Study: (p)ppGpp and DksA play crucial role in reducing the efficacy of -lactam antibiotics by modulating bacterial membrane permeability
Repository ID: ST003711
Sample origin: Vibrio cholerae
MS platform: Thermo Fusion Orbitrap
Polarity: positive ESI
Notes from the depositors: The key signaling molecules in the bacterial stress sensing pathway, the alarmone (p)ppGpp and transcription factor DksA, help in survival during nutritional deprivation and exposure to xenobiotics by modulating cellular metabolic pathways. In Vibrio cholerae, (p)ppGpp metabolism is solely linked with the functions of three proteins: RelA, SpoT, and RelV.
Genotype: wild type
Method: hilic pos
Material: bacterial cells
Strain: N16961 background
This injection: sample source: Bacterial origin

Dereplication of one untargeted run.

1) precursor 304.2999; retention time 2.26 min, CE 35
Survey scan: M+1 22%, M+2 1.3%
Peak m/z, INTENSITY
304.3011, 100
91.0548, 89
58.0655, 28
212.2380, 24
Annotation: Benzododecinium, CCCCCCCCCCCC[N+](C)(C)Cc1ccccc1 or a close isomer (C21H38N, [M]+). Class: Benzene and substituted derivatives. (p = 0.97).
Ranked candidates for C21H38N [M]+: Benzododecinium, CCCCCCCCCCCC[N+](C)(C)Cc1ccccc1 (0.97); something else (0.03)
Peaks: 304.3011 C21H38N+ precursor; 212.2380 C14H30N+; 91.0548 C7H7+; 58.0655 C3H8N+

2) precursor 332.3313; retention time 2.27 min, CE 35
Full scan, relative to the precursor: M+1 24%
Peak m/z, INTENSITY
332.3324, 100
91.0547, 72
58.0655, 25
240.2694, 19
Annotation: Benzyl-dimethyl-tetradecylammonium, CCCCCCCCCCCCCC[N+](C)(C)Cc1ccccc1 or a close isomer (C23H42N, [M]+). Class: Benzene and substituted derivatives. (p = 0.97).
Ranked candidates for C23H42N [M]+: Benzyl-dimethyl-tetradecylammonium, CCCCCCCCCCCCCC[N+](C)(C)Cc1ccccc1 (0.97); something else (0.03)
Peaks: 332.3324 C23H42N+ precursor; 240.2694 C16H34N+; 91.0547 C7H7+; 58.0655 C3H8N+

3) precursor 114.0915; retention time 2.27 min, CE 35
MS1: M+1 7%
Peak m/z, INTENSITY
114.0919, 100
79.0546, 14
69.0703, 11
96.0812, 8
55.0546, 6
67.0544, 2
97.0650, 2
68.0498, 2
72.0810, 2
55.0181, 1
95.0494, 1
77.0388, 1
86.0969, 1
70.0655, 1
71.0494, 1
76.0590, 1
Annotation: Composition C6H12NO+; not identified further. (p = 1.00).
Peaks: 114.0919 C6H12NO+ precursor; 97.0650 C6H9O+; 96.0812 C6H10N+; 86.0969 C5H12N+; 79.0546 C6H7+; 72.0810 C4H10N+; 71.0494 C4H7O+; 70.0655 C4H8N+; 69.0703 C5H9+; 68.0498 C4H6N+; 67.0544 C5H7+; 55.0546 C4H7+; 55.0181 C3H3O+

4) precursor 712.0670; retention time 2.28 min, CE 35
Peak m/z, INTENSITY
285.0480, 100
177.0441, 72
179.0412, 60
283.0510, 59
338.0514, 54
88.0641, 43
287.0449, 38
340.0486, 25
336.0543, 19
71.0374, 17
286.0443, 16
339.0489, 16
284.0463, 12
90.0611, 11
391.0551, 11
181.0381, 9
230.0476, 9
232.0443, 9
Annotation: No annotation.

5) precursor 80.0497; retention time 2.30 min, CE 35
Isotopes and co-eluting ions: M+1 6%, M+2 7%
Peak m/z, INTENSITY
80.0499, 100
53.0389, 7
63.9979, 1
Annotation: Composition C5H6N+; not identified further. May be an in-source fragment. (p = 1.00).
Peaks: 80.0499 C5H6N+ precursor; 53.0389 C4H5+

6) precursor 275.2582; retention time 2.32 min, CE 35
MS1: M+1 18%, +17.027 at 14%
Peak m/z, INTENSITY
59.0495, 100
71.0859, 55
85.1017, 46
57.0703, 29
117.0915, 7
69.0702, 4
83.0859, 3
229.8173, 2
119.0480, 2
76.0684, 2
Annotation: Ion C16H35O3+, likely [M+H]+ of C16H34O3; structure open. (p = 0.99).
Ranked candidates for C16H34O3 [M+H]+: 1-(1-decoxypropan-2-yloxy)propan-2-ol, CCCCCCCCCCOCC(C)OCC(C)O (0.11); CC(C)CCCC(C)CCOCC(C)OCC(C)O (in silico) (0.08); something else (0.81)
Peaks: 117.0915 C6H13O2+; 85.1017 C6H13+; 71.0859 C5H11+; 69.0702 C5H9+; 59.0495 C3H7O+; 57.0703 C4H9+

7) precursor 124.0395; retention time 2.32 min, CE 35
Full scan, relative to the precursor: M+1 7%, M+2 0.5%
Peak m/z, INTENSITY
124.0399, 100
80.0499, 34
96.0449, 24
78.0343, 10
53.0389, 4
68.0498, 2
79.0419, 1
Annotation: Neutral formula C6H5NO2 ([M+H]+); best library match nicotinic acid, SMILES O=C(O)c1cccnc1. Could also be Isonicotinic acid (O=C(O)c1ccncc1). (Organoheterocyclic compounds / Pyridines and derivatives).
Peaks: 124.0399 C6H6NO2+ precursor; 96.0449 C5H6NO+; 80.0499 C5H6N+; 78.0343 C5H4N+; 68.0498 C4H6N+; 53.0389 C4H5+

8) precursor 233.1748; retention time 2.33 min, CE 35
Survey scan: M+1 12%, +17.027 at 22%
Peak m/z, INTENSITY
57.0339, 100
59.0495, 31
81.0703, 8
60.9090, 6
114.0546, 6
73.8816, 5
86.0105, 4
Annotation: Composition C12H25O4+; not identified further. (p = 0.98).
Ranked candidates: C=CCOCC(C)OCC(C)OCC(C)O as [M+H]+ (0.05); Tetrapropylene glycol, CC(O)COC(C)COC(C)COC(C)CO as [M+H-H2O]+ (0.05); something else (0.90)
Peaks: 81.0703 C6H9+; 59.0495 C3H7O+; 57.0339 C3H5O+

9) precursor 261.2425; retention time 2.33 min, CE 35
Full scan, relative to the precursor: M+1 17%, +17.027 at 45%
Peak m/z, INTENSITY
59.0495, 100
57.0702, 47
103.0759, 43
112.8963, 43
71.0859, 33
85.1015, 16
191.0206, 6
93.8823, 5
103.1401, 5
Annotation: Ion C15H33O3+, likely [M+H]+ of C15H32O3; structure open. Class: Organooxygen compounds. (p = 0.97).
Ranked candidates for C15H32O3 [M+H]+: 1-[2-(2-methoxyethoxy)ethoxy]decane, CCCCCCCCCCOCCOCCOC (0.45); something else (0.55)
Peaks: 103.0759 C5H11O2+; 85.1015 C6H13+; 71.0859 C5H11+; 59.0495 C3H7O+; 57.0702 C4H9+

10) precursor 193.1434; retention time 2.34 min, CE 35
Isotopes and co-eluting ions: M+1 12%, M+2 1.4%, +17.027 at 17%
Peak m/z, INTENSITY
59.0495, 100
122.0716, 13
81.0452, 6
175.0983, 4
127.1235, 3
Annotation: Ion C9H21O4+, likely [M+H]+ of C9H20O4; structure open. Class: Organooxygen compounds. (p = 0.97).
Ranked candidates for C9H20O4 [M+H]+: 2-[2-(2-hydroxypropoxy)propoxy]propan-1-ol, CC(O)COC(C)COC(C)CO (0.13); 3-[3-(3-hydroxypropoxy)propoxy]propan-1-ol, OCCCOCCCOCCCO (0.06); 1-[2-(2-hydroxypropoxy)propoxy]propan-2-ol, CC(O)COCC(C)OCC(C)O (0.04); something else (0.77)
Peaks: 59.0495 C3H7O+

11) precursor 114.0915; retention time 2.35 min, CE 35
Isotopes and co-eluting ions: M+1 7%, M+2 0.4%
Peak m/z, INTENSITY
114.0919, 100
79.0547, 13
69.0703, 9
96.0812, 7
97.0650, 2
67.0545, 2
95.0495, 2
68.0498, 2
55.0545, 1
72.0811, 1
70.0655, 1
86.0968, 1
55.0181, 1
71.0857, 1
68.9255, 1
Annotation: Composition C6H12NO+; not identified further. (p = 1.00).
Peaks: 114.0919 C6H12NO+ precursor; 97.0650 C6H9O+; 96.0812 C6H10N+; 86.0968 C5H12N+; 79.0547 C6H7+; 72.0811 C4H10N+; 71.0857 C5H11+; 70.0655 C4H8N+; 69.0703 C5H9+; 68.0498 C4H6N+; 67.0545 C5H7+; 55.0545 C4H7+; 55.0181 C3H3O+

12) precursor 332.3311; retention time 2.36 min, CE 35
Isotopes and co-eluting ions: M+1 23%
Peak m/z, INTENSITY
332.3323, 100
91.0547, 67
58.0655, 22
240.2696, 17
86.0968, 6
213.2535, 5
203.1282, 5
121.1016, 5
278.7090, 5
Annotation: Benzyl-dimethyl-tetradecylammonium, CCCCCCCCCCCCCC[N+](C)(C)Cc1ccccc1 or a close isomer (C23H42N, [M]+). Class: Benzene and substituted derivatives. (p = 0.94).
Ranked candidates for C23H42N [M]+: Benzyl-dimethyl-tetradecylammonium, CCCCCCCCCCCCCC[N+](C)(C)Cc1ccccc1 (0.94); something else (0.06)
Peaks: 332.3323 C23H42N+ precursor; 240.2696 C16H34N+; 121.1016 C9H13+; 91.0547 C7H7+; 86.0968 C5H12N+; 58.0655 C3H8N+

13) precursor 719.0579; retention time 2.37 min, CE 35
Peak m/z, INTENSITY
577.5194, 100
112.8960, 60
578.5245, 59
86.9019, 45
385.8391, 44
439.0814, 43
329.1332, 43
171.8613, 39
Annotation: No confident match or formula.

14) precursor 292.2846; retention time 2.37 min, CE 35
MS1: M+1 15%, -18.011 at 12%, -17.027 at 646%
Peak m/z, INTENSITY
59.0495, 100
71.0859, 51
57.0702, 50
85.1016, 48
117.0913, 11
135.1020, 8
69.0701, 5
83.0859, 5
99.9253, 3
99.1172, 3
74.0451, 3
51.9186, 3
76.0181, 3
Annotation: Ion C16H38NO3+, likely [M+NH4]+ of C16H34O3; structure open. (p = 0.95).
Peaks: 135.1020 C6H15O3+; 117.0913 C6H13O2+; 85.1016 C6H13+; 83.0859 C6H11+; 71.0859 C5H11+; 69.0701 C5H9+; 59.0495 C3H7O+; 57.0702 C4H9+

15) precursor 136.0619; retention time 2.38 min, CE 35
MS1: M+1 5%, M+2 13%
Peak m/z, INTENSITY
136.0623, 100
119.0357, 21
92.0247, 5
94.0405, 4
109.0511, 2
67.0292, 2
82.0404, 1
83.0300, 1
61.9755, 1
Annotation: [M+H]+ of Adenine (C5H5N5); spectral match. Nc1ncnc2[nH]cnc12. Class: Organoheterocyclic compounds > Imidazopyrimidines.
Peaks: 136.0623 C5H6N5+ precursor; 119.0357 C5H3N4+; 109.0511 C4H5N4+; 94.0405 C4H4N3+; 92.0247 C4H2N3+; 82.0404 C3H4N3+; 67.0292 C3H3N2+

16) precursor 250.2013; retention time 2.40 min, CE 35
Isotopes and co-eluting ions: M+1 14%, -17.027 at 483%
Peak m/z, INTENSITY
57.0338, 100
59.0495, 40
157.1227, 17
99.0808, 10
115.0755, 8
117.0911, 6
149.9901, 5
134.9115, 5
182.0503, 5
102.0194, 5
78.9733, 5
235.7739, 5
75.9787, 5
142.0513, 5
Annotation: Ion formula probably C12H28NO4+. (p = 0.67).
Peaks: 157.1227 C9H17O2+; 117.0911 C6H13O2+; 115.0755 C6H11O2+; 99.0808 C6H11O+; 59.0495 C3H7O+; 57.0338 C3H5O+

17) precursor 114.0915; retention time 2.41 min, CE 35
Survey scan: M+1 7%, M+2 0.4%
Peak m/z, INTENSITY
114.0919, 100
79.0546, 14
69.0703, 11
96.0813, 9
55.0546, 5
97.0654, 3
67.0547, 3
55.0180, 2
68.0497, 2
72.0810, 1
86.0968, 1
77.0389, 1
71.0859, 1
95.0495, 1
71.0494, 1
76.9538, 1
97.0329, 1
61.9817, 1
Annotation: Composition C6H12NO+; not identified further. (p = 1.00).
Peaks: 114.0919 C6H12NO+ precursor; 97.0654 C6H9O+; 96.0813 C6H10N+; 86.0968 C5H12N+; 79.0546 C6H7+; 72.0810 C4H10N+; 71.0859 C5H11+; 71.0494 C4H7O+; 69.0703 C5H9+; 68.0497 C4H6N+; 67.0547 C5H7+; 55.0546 C4H7+; 55.0180 C3H3O+

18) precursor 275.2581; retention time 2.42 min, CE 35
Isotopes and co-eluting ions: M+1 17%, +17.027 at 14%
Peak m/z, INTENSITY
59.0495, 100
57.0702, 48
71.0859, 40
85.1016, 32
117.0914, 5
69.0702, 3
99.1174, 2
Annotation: Ion C16H35O3+, likely [M+H]+ of C16H34O3; structure open. (p = 0.99).
Ranked candidates for C16H34O3 [M+H]+: 1-(1-decoxypropan-2-yloxy)propan-2-ol, CCCCCCCCCCOCC(C)OCC(C)O (0.11); CC(C)CCCC(C)CCOCC(C)OCC(C)O (in silico) (0.08); something else (0.81)
Peaks: 117.0914 C6H13O2+; 85.1016 C6H13+; 71.0859 C5H11+; 59.0495 C3H7O+; 57.0702 C4H9+

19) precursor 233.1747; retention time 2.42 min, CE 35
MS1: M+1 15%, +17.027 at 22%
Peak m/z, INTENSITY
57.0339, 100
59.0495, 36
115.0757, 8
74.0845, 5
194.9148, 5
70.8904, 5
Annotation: Composition C12H25O4+; not identified further. (p = 0.98).
Ranked candidates: C=CCOCC(C)OCC(C)OCC(C)O as [M+H]+ (0.05); Tetrapropylene glycol, CC(O)COC(C)COC(C)COC(C)CO as [M+H-H2O]+ (0.05); something else (0.90)
Peaks: 115.0757 C6H11O2+; 59.0495 C3H7O+; 57.0339 C3H5O+

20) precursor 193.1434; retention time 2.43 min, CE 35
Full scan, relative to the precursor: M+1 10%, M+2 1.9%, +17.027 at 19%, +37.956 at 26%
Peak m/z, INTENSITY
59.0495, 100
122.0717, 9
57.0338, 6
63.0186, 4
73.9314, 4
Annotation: Composition C9H21O4+; not identified further. (p = 0.97).
Ranked candidates for C9H20O4 [M+H]+: 2-[2-(2-hydroxypropoxy)propoxy]propan-1-ol, CC(O)COC(C)COC(C)CO (0.30); CC(CO)OCCCOCCCO (in silico) (0.03); something else (0.67)
Peaks: 59.0495 C3H7O+; 57.0338 C3H5O+

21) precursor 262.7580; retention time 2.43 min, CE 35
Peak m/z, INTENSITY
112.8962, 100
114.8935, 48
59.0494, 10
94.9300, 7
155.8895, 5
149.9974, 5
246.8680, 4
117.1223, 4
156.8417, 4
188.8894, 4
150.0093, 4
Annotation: Not annotated.

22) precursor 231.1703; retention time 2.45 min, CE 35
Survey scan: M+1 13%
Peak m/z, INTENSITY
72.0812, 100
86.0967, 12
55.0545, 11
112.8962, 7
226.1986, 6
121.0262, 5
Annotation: Ion C11H23N2O3+, likely [M+H]+ of C11H22N2O3; structure open. Class: Carboxylic acids and derivatives. (p = 0.99).
Ranked candidates for C11H22N2O3 [M+H]+: Valylleucine, CC(C)CC(NC(=O)C(N)C(C)C)C(=O)O (0.08); ValylIsoleucine, CCC(C)C(NC(=O)C(N)C(C)C)C(=O)O (0.05); something else (0.87)
Peaks: 86.0967 C5H12N+; 72.0812 C4H10N+; 55.0545 C4H7+

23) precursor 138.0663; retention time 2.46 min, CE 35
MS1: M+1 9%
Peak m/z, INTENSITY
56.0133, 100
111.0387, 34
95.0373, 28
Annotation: Composition C6H8N3O+; not identified further. (p = 0.97).
Peaks: 95.0373 C5H5NO+•; 56.0133 C2H2NO+

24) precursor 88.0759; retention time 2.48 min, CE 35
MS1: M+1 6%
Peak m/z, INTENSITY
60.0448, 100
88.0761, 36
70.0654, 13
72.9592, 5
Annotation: Composition C4H10NO+; not identified further. May be an in-source fragment. (p = 1.00).
Peaks: 88.0761 C4H10NO+ precursor; 70.0654 C4H8N+; 60.0448 C2H6NO+

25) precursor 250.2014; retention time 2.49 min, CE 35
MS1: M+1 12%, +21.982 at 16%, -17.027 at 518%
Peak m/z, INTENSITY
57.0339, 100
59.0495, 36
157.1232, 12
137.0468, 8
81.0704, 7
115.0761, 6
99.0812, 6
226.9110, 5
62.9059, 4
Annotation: Ion formula probably C12H28NO4+. (p = 0.67).
Peaks: 157.1232 C9H17O2+; 115.0761 C6H11O2+; 99.0812 C6H11O+; 81.0704 C6H9+; 59.0495 C3H7O+; 57.0339 C3H5O+

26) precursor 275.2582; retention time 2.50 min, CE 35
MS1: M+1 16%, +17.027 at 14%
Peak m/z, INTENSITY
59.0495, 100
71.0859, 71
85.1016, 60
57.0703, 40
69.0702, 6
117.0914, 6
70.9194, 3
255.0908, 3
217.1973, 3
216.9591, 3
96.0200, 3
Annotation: Ion C16H35O3+, likely [M+H]+ of C16H34O3; structure open. (p = 0.99).
Ranked candidates for C16H34O3 [M+H]+: 1-(1-decoxypropan-2-yloxy)propan-2-ol, CCCCCCCCCCOCC(C)OCC(C)O (0.11); CC(C)CCCC(C)CCOCC(C)OCC(C)O (in silico) (0.08); something else (0.81)
Peaks: 117.0914 C6H13O2+; 85.1016 C6H13+; 71.0859 C5H11+; 69.0702 C5H9+; 59.0495 C3H7O+; 57.0703 C4H9+

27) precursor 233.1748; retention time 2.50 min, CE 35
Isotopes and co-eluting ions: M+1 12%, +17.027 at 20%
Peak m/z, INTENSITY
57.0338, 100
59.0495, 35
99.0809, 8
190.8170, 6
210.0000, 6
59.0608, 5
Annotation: Composition C12H25O4+; not identified further. (p = 0.99).
Peaks: 99.0809 C6H11O+; 59.0495 C3H7O+; 57.0338 C3H5O+

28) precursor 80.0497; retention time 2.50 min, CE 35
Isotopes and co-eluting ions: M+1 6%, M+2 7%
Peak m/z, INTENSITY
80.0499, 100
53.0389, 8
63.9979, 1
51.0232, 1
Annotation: Composition C5H6N+; not identified further. May be an in-source fragment. (p = 1.00).
Peaks: 80.0499 C5H6N+ precursor; 53.0389 C4H5+; 51.0232 C4H3+

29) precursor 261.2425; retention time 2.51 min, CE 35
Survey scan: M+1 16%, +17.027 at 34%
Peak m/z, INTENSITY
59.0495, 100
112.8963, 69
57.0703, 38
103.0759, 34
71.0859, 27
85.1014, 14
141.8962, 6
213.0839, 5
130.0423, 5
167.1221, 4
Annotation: Ion C15H33O3+, likely [M+H]+ of C15H32O3; structure open. Class: Organooxygen compounds. (p = 0.97).
Ranked candidates for C15H32O3 [M+H]+: 1-[2-(2-methoxyethoxy)ethoxy]decane, CCCCCCCCCCOCCOCCOC (0.45); something else (0.55)
Peaks: 103.0759 C5H11O2+; 85.1014 C6H13+; 71.0859 C5H11+; 59.0495 C3H7O+; 57.0703 C4H9+
